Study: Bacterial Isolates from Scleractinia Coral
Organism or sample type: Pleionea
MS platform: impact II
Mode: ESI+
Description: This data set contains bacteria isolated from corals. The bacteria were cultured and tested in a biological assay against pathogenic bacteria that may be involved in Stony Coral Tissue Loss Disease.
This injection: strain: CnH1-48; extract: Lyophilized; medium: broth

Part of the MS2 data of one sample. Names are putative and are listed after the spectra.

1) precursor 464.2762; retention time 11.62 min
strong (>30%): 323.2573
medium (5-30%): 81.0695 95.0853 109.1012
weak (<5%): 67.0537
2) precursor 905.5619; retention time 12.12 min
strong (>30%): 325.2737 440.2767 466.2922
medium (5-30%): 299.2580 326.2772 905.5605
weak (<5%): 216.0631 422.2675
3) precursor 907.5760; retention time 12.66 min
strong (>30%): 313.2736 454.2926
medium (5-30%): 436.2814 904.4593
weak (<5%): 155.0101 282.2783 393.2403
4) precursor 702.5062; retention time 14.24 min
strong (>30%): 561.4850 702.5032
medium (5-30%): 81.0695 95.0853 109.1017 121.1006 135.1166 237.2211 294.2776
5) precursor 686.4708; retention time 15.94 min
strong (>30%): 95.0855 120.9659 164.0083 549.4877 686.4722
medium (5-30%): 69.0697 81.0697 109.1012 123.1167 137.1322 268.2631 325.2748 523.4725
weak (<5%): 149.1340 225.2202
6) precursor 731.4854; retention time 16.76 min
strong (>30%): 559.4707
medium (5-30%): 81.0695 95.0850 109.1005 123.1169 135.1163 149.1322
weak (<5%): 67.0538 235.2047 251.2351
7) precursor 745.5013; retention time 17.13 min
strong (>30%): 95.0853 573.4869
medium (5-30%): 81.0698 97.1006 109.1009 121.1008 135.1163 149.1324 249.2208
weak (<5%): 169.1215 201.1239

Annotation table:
1 (464.2762): Lipid: LPE 17:2 (C22H42NO7P, [M+H]+). Double-bond position and branching are not determined.
Annotated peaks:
- 323.2573 C20H35O3+
- 109.1012 C8H13+
- 95.0853 C7H11+
- 81.0695 C6H9+
2 (905.5619): Not annotated.
3 (907.5760): Ion formula C42H89N2O14P2+; adduct and structure open. Likely class: Glycerophospholipids. Confidence 0.99.
Annotated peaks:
- 436.2814 C21H43NO6P+
- 313.2736 C19H37O3+
- 282.2783 C18H36NO+
4 (702.5062): Level 3: PE 33:2 | C38H72NO8P | [M+H]+.
Annotated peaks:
- 702.5032 precursor
- 561.4850 C36H65O4+
- 294.2776 C19H36NO+
- 237.2211 C16H29O+
- 135.1166 C10H15+
- 121.1006 C9H13+
- 109.1017 C8H13+
- 95.0853 C7H11+
- 81.0695 C6H9+
5 (686.4708): Ion C35H70NNaO8P+, likely [M+Na]+ of C35H70NO8P; structure open. Likely class: Glycerophospholipids.
Annotated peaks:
- 686.4722 precursor
- 523.4725 C33H63O4+
- 268.2631 C17H34NO+
- 225.2202 C15H29O+
- 164.0083 C2H8NNaO4P+
- 137.1322 C10H17+
- 123.1167 C9H15+
- 109.1012 C8H13+
- 95.0855 C7H11+
- 81.0697 C6H9+
- 69.0697 C5H9+
6 (731.4854): Ion C39H72O10P+, likely [M+H]+ of C39H71O10P; structure open. Likely class: Glycerophospholipids. Confidence 0.99.
Annotated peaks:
- 559.4707 C36H63O4+
- 149.1322 C11H17+
- 135.1163 C10H15+
- 123.1169 C9H15+
- 109.1005 C8H13+
- 95.0850 C7H11+
- 81.0695 C6H9+
- 67.0538 C5H7+
7 (745.5013): Ion C40H74O10P+, likely [M+H]+ of C40H73O10P; structure open. Likely class: Glycerophospholipids.
Annotated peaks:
- 573.4869 C37H65O4+
- 249.2208 C17H29O+
- 169.1215 C10H17O2+
- 149.1324 C11H17+
- 135.1163 C10H15+
- 121.1008 C9H13+
- 109.1009 C8H13+
- 97.1006 C7H13+
- 95.0853 C7H11+
- 81.0698 C6H9+
